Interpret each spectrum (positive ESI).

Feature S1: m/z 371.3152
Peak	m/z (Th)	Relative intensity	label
1	55.0546	754	C4H7+
2	57.0702	2122	C4H9+
3	71.0856	2556	C5H11+
4	73.0284	474
5	83.0492	557
6	89.0598	459
7	97.1012	568
8	101.0598	4487	C5H9O2+
9	111.0441	4209	C6H7O2+
10	129.0547	7339	C6H9O3+
11	133.0861	401
12	147.0653	10000	C6H11O4+
13	148.0689	427
14	167.0702	2283
15	191.0703	1031
16	209.0808	986
17	243.0656	1034
18	246.0524	509
19	259.0602	414
20	261.0755	833
21	263.0547	853
22	275.0930	456
23	287.0558	533
24	305.0656	1586
25	319.0802	1854
26	323.0763	428
27	337.0916	1517
Interpretation: Level 3: C22H42O4 | [M+H]+ | Di(2-ethylhexyl) adipate or isomer | C(CC)(CCCC)COC(=O)CCCCC(=O)OCC(CC)CCCC. Class: Lipids and lipid-like molecules / Fatty Acyls. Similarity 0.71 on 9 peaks. Retention 2.9 min.

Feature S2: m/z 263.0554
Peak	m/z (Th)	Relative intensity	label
1	67.0544	399	C5H7+
2	70.0653	465
3	81.0700	1261
4	84.0809	394
5	85.0648	410
6	95.0855	686
7	102.0915	1163
8	123.1169	1459
9	124.0394	402
10	143.0944	739
11	145.0497	471
12	147.1170	395
13	177.0308	388
14	191.0703	355	C11H11O3+ (C2O3 lost)
15	193.0499	408	C10H9O4+ (C3H2O2 lost)
16	193.1387	504
17	202.1078	953
18	217.0497	4961	C12H9O4+ (CH2O2 lost)
19	218.0527	415
20	219.0651	743	C12H11O4+ (CO2 lost)
21	221.0466	545
22	221.0786	3147
23	222.0822	721
24	245.0447	7725	C13H9O5+ (H2O lost)
25	245.1520	428
26	245.2266	391
27	246.0484	618
28	263.0554	10000	precursor
Interpretation: Composition C13H11O6+; not identified further. Estimated probability 0.90. Retention 2.9 min.

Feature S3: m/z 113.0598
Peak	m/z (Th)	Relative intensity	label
1	67.0544	1127	C5H7+ (CH2O2 lost)
2	68.0496	509
3	69.0336	5947	C4H5O+ (C2H4O lost)
4	69.0700	410	C5H9+ (CO2 lost)
5	70.0289	1495
6	71.0492	504	C4H7O+ (C2H2O lost)
7	72.9372	456
8	79.0543	475
9	90.9478	280
10	95.0492	938	C6H7O+ (H2O lost)
11	95.0857	290
12	96.0080	930
13	96.0808	704
14	113.0597	10000	precursor
Interpretation: Composition C6H9O2+; not identified further. Estimated probability 1.00. Retention 3.0 min.
Structure candidates for C6H10O3 [M+H-H2O]+, most likely first: 14% (Hydroxyethyl)methacrylate, C=C(C)C(=O)OCCO; 86% other

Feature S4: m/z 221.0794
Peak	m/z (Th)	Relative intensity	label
1	85.0107	487
2	93.0700	544	C7H9+
3	95.0856	524
4	105.0700	829	C8H9+
5	111.0441	675	C6H7O2+
6	119.0492	700	C8H7O+
7	119.0855	629	C9H11+
8	121.1012	899	C9H13+ (C3O4 lost)
9	133.0649	1071	C9H9O+ (C3H4O3 lost)
10	133.1012	517	C10H13+ (C2O4 lost)
11	135.0806	535	C9H11O+ (C3H2O3 lost)
12	147.0805	514	C10H11O+ (C2H2O3 lost)
13	151.0754	1959	C9H11O2+ (C3H2O2 lost)
14	161.0597	988	C10H9O2+ (C2H4O2 lost)
15	161.0958	597
16	161.1325	835
17	165.0909	657	C10H13O2+ (C2O2 lost)
18	175.0753	1055	C11H11O2+ (CH2O2 lost)
19	175.1111	569
20	178.1223	602
21	179.0693	1084
22	193.0497	1199	C10H9O4+ (C2H4 lost)
23	193.0859	2430	C11H13O3+ (CO lost)
24	202.0886	651
25	203.0683	615
26	203.1429	710
27	204.1149	933
28	221.0796	10000	precursor
Interpretation: Composition C12H13O4+; not identified further. Estimated probability 1.00. Retention 3.0 min.

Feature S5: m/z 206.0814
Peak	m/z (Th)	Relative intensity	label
1	91.0543	255	C7H7+
2	95.0855	218
3	105.0700	419	C8H9+
4	107.0492	286	C7H7O+ (C4H5NO2 lost)
5	118.0652	4958	C8H8N+ (C3H4O3 lost)
6	119.0492	226	C8H7O+ (C3H5NO2 lost)
7	119.0685	214
8	119.0856	240	C9H11+ (C2HNO3 lost)
9	120.0809	606	C8H10N+ (C3H2O3 lost)
10	122.0964	242	C8H12N+ (C3O3 lost)
11	146.0601	573	C9H8NO+ (C2H4O2 lost)
12	147.0442	282	C9H7O2+ (C2H5NO lost)
13	147.0805	285	C10H11O+ (CHNO2 lost)
14	160.0752	274	C10H10NO+ (CH2O2 lost)
15	164.0705	869	C9H10NO2+ (C2H2O lost)
16	164.1068	219
17	175.0391	434	C10H7O3+ (CH5N lost)
18	188.0345	736
19	188.0706	1026	C11H10NO2+ (H2O lost)
20	189.1274	287
21	192.0657	272	C10H10NO3+ (CH2 lost)
22	206.0812	10000	precursor
Interpretation: Composition C11H12NO3+; not identified further. Estimated probability 1.00. Retention 3.2 min.

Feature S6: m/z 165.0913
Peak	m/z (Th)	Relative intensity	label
1	105.0700	10000	C8H9+ (C2H4O2 lost)
2	106.0733	1761
3	119.0856	648	C9H11+ (CH2O2 lost)
4	122.0965	4136
5	123.0999	864
6	133.0649	427	C9H9O+ (CH4O lost)
7	137.0962	515	C9H13O+ (CO lost)
8	147.0806	539	C10H11O+ (H2O lost)
9	150.0676	1337	C9H10O2+•
10	165.0909	7241	precursor
Interpretation: Composition C10H13O2+; not identified further. Estimated probability 0.99. Retention 3.2 min.

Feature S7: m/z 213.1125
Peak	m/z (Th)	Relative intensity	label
1	57.0702	1025	C4H9+
2	81.0700	569	C6H9+
3	83.0492	1469	C5H7O+
4	85.0649	496	C5H9O+
5	86.0965	457
6	107.0856	974	C8H11+
7	109.0649	454	C7H9O+
8	125.0598	477	C7H9O2+ (C4H8O2 lost)
9	135.0806	421	C9H11O+ (C2H6O3 lost)
10	136.1123	490
11	139.0391	9995	C7H7O3+ (C4H10O lost)
12	139.0753	1447	C8H11O2+ (C3H6O2 lost)
13	139.1118	1074	C9H15O+ (C2H2O3 lost)
14	141.0910	834	C8H13O2+ (C3H4O2 lost)
15	151.0740	507
16	153.0546	631	C8H9O3+ (C3H8O lost)
17	154.1227	641
18	163.0755	846	C10H11O2+ (CH6O2 lost)
19	167.1068	1218	C10H15O2+ (CH2O2 lost)
20	169.0860	3467	C9H13O3+ (C2H4O lost)
21	171.0653	5850	C8H11O4+ (C3H6 lost)
22	172.0969	4541
23	195.0654	1149
24	195.1021	3010	C11H15O3+ (H2O lost)
25	213.1123	10000	precursor
Interpretation: Ion C11H17O4+, likely [M+H]+ of C11H16O4; structure open. Estimated probability 0.96. Retention 3.2 min.

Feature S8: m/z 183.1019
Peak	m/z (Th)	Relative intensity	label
1	67.0180	565	C4H3O+
2	113.9638	414
3	127.0391	415	C6H7O3+ (C4H8 lost)
4	151.0754	10000	C9H11O2+ (CH4O lost)
5	152.0788	627
6	183.1015	3325	precursor
Interpretation: Composition C10H15O3+; not identified further. Estimated probability 1.00. Retention 3.2 min.

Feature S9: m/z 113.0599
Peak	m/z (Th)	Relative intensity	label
1	67.0545	745	C5H7+ (CH2O2 lost)
2	68.0497	473
3	69.0337	6396	C4H5O+ (C2H4O lost)
4	69.0701	466	C5H9+ (CO2 lost)
5	70.0289	1488
6	70.0653	293
7	71.0493	524	C4H7O+ (C2H2O lost)
8	72.9373	385
9	79.0543	540
10	95.0493	459	C6H7O+ (H2O lost)
11	96.0081	870
12	96.0809	901
13	113.0598	10000	precursor
Interpretation: Composition C6H9O2+; not identified further. Estimated probability 1.00. Retention 3.2 min.
Structure candidates for C6H10O3 [M+H-H2O]+, most likely first: 14% (Hydroxyethyl)methacrylate, C=C(C)C(=O)OCCO; 86% other

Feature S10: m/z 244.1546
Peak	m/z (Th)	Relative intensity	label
1	70.0653	2361	C4H8N+
2	86.0601	446	C4H8NO+
3	88.0394	10000	C3H6NO2+
4	98.0602	443	C5H8NO+
5	120.0809	2255	C8H10N+
6	135.0806	676	C9H11O+
7	144.1020	9058	C7H14NO2+
8	183.0654	479
9	184.0687	467
10	199.0971	1761	C10H15O4+ (C2H7N lost)
11	244.1543	563	precursor
Interpretation: Composition C12H22NO4+; not identified further. Class: Carboxylic acids and derivatives. Estimated probability 1.00. Retention 3.2 min.

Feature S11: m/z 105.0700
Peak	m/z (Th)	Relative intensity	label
1	53.0390	315	C4H5+ (C4H4 lost)
2	58.0654	123
3	79.0543	1696	C6H7+ (C2H2 lost)
4	80.0577	75
5	95.0493	640
6	103.0544	1288
7	105.0700	10000	precursor
Interpretation: Composition C8H9+; not identified further. Estimated probability 1.00. Retention 3.2 min.

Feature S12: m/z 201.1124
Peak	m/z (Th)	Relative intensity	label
1	57.0702	2673	C4H9+
2	72.0809	2346
3	79.0543	2199	C6H7+
4	81.0700	3888	C6H9+
5	85.0649	1474	C5H9O+
6	93.0700	3376	C7H9+
7	95.0856	5143	C7H11+
8	105.0700	3284	C8H9+ (C2H8O4 lost)
9	107.0856	2964	C8H11+ (C2H6O4 lost)
10	109.1013	3346	C8H13+ (C2H4O4 lost)
11	118.0863	2693
12	119.0857	4838	C9H11+ (CH6O4 lost)
13	121.1013	2674	C9H13+ (CH4O4 lost)
14	123.0806	1576	C8H11O+ (C2H6O3 lost)
15	123.1169	2423	C9H15+ (CH2O4 lost)
16	126.0268	1887
17	131.0857	3080
18	137.0962	6061	C9H13O+ (CH2O2 + H2O lost)
19	139.0755	4842	C8H11O2+ (C2H6O2 lost)
20	145.0497	1584	C6H9O4+ (C4H8 lost)
21	145.1013	9236
22	147.0805	2054	C10H11O+ (3 H2O lost)
23	155.1069	2100	C9H15O2+ (CH2O2 lost)
24	159.1169	6784
25	165.0912	10000	C10H13O2+ (2 H2O lost)
26	173.1324	1948
27	183.1029	5690
28	201.1160	1693
Interpretation: Ion C10H17O4+, likely [M+H]+ of C10H16O4; structure open. Estimated probability 0.91. Retention 3.2 min.

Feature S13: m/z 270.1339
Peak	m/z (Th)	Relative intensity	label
1	55.0546	537	C4H7+
2	83.0492	2808	C5H7O+
3	86.0601	947	C4H8NO+
4	87.0441	751	C4H7O2+
5	149.0598	574	C9H9O2+
6	152.0707	1332	C8H10NO2+
7	163.0728	2115
8	165.0886	2207
9	166.0862	460	C9H12NO2+
10	167.0705	737	C9H11O3+
11	169.0861	697	C9H13O3+
12	170.0812	807	C8H12NO3+
13	177.0889	520
14	195.0993	665
15	206.1176	788	C12H16NO2+ (CH2O2 + H2O lost)
16	211.0966	941	C11H15O4+ (C2H5NO lost)
17	217.0862	487	C13H13O3+ (2 H2O + NH3 lost)
18	224.1283	6484	C12H18NO3+ (CH2O2 lost)
19	225.1318	483
20	234.1126	723	C13H16NO3+ (2 H2O lost)
21	252.1233	10000	C13H18NO4+ (H2O lost)
22	253.1250	667
23	270.1341	9165	precursor
Interpretation: Best ion formula, uncertain: C13H20NO5+. Estimated probability 0.83. Retention 3.3 min.

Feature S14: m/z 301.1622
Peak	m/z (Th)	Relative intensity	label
1	163.0727	10000	C6H7N6+
2	165.0883	847	C6H9N6+
3	177.0883	961
4	195.0990	1099	C7H11N6O+
5	225.1095	1395	C8H13N6O2+ (C3H8O2 lost)
6	239.1252	721	C9H15N6O2+ (C2H6O2 lost)
Interpretation: Ion C11H21N6O4+, likely [M+H]+ of C11H20N6O4; structure open. Estimated probability 0.94. Retention 3.3 min.
Structure candidates, most likely first: 18% COCNc1nc(N(CO)COC)nc(N(CO)COC)n1 as [M+H-H2O]+; 7% COCNc1nc(NC(C)=O)nc(N(COC)COC)n1 as [M+H]+; 6% COCN(CO)c1nc(NCO)nc(N(COC)COC)n1 as [M+H-H2O]+; 4% COCNc1nc(N(C)COC)nc(N(C=O)COC)n1 as [M+H]+; 65% other

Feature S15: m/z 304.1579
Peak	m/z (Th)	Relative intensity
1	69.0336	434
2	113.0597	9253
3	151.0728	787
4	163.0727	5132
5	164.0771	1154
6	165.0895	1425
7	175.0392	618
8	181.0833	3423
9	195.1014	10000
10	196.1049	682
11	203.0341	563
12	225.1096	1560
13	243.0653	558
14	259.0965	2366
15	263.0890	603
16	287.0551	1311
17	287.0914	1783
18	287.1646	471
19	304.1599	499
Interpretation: No confident match or formula. Retention 3.3 min.

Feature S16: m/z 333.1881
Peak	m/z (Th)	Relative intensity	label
1	163.0726	10000	C6H7N6+
2	165.0883	2664	C6H9N6+
3	177.0883	848	C7H9N6+
4	195.0990	3225
5	207.0989	510
6	225.1095	4773
7	239.1251	1127	C9H15N6O2+ (C3H10O3 lost)
8	271.1515	409	C10H19N6O3+ (C2H6O2 lost)
Interpretation: Ion C12H25N6O5+, likely [M+H]+ of C12H24N6O5; structure open. Estimated probability 0.98. Retention 3.3 min.
Structure candidates for C12H24N6O5 [M+H]+, most likely first: 47% COCN(COC)c1nc(NCO)nc(N(COC)COC)n1; 30% COCNc1nc(N(CO)COC)nc(N(COC)COC)n1; 23% other

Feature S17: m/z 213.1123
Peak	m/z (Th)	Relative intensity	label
1	83.0492	1512	C5H7O+
2	139.0390	10000	C7H7O3+ (C4H10O lost)
3	139.0750	604	C8H11O2+ (C3H6O2 lost)
4	139.1118	514	C9H15O+ (C2H2O3 lost)
5	163.0754	995	C10H11O2+ (CH6O2 lost)
6	167.1067	632	C10H15O2+ (CH2O2 lost)
7	195.1017	2732	C11H15O3+ (H2O lost)
8	213.1122	2380	precursor
Interpretation: Composition C11H17O4+; not identified further. Estimated probability 0.97. Retention 3.4 min.

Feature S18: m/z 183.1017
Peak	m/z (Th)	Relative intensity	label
1	55.0546	710	C4H7+
2	67.0544	98	C5H7+
3	73.0648	217	C4H9O+
4	83.0492	420	C5H7O+
5	93.0335	361	C6H5O+ (C4H10O2 lost)
6	93.0700	136	C7H9+ (C3H6O3 lost)
7	95.0493	108	C6H7O+ (C4H8O2 lost)
8	95.0856	115	C7H11+ (C3H4O3 lost)
9	109.1013	116	C8H13+ (C2H2O3 lost)
10	111.0441	2297	C6H7O2+ (C4H8O lost)
11	113.9638	265
12	119.0856	378	C9H11+ (CH2O2 + H2O lost)
13	123.0441	817	C7H7O2+ (C3H8O lost)
14	123.0803	170	C8H11O+ (C2H4O2 lost)
15	125.0598	201	C7H9O2+ (C3H6O lost)
16	131.9742	98
17	137.0962	150	C9H13O+ (CH2O2 lost)
18	139.0755	296	C8H11O2+ (C2H4O lost)
19	141.0547	109	C7H9O3+ (C3H6 lost)
20	147.0805	316	C10H11O+ (2 H2O lost)
21	151.0753	144	C9H11O2+ (CH4O lost)
22	153.0547	503	C8H9O3+ (C2H6 lost)
23	165.0547	216
24	165.0911	2247	C10H13O2+ (H2O lost)
25	166.0968	120
26	167.0705	139	C9H11O3+ (CH4 lost)
27	168.0420	104
28	183.1016	10000	precursor
Interpretation: Composition C10H15O3+; not identified further. Estimated probability 1.00. Retention 3.4 min.

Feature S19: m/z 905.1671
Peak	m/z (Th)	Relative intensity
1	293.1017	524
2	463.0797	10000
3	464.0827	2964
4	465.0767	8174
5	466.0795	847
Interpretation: No annotation. Retention 3.4 min.

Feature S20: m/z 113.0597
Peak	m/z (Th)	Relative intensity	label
1	67.0544	582	C5H7+ (CH2O2 lost)
2	68.0496	500
3	69.0336	6133	C4H5O+ (C2H4O lost)
4	69.0700	396	C5H9+ (CO2 lost)
5	70.0289	1384
6	71.0492	436	C4H7O+ (C2H2O lost)
7	79.0543	497
8	95.0492	536	C6H7O+ (H2O lost)
9	96.0080	889
10	96.0808	855
11	113.0597	10000	precursor
Interpretation: Composition C6H9O2+; not identified further. Estimated probability 1.00. Retention 3.4 min.
Structure candidates for C6H10O3 [M+H-H2O]+, most likely first: 14% (Hydroxyethyl)methacrylate, C=C(C)C(=O)OCCO; 86% other

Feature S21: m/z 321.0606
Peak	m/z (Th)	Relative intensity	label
1	243.0289	1703	C13H7O5+ (C2H6O3 lost)
2	245.0445	433	C13H9O5+ (C2H4O3 lost)
3	247.0239	722	C12H7O6+ (C3H6O2 lost)
4	261.0396	5210	C13H9O6+ (C2H4O2 lost)
5	271.0239	10000
6	272.0274	865
7	289.0344	461	C14H9O7+ (CH4O lost)
8	303.0501	2454	C15H11O7+ (H2O lost)
9	321.0602	2428	precursor
Interpretation: Ion C15H13O8+, likely [M+H]+ of C15H12O8; structure open. Estimated probability 0.92. Retention 3.5 min.
Structure candidates for C15H12O8 [M+H]+, most likely first: 24% COC(=O)C1OC(=O)c2c(cc3oc(C)cc(=O)c3c2O)C1O; 3% COC(=O)C1(O)c2c(oc3cccc(O)c3c2=O)OC=CC1O (in silico); 73% other

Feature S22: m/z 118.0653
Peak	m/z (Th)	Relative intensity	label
1	53.0390	1086	C4H5+ (C4H3N lost)
2	58.0655	229
3	59.0733	237
4	72.0809	872
5	77.0386	223	C6H5+ (C2H3N lost)
6	79.0543	240	C6H7+ (C2HN lost)
7	91.0543	4504	C7H7+ (HCN lost)
8	93.0699	236
9	95.0492	2966
10	103.0543	398
11	104.0621	309
12	105.0448	658
13	118.0652	10000	precursor
Interpretation: Composition C8H8N+; not identified further. Estimated probability 1.00. Retention 3.5 min.

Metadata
Sample origin: Alternaria
MS platform: Q Exactive
Study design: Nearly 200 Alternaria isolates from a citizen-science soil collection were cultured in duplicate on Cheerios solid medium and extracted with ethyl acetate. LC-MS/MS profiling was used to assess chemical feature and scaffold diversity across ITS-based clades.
Extract: ethyl acetate
Method: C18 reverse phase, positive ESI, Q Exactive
Time: 3 weeks
Material: fungal culture extract
Data set: Chemical and Genetic Fungal Diversity
Keywords: LCMS, ALTERNARIA
MassIVE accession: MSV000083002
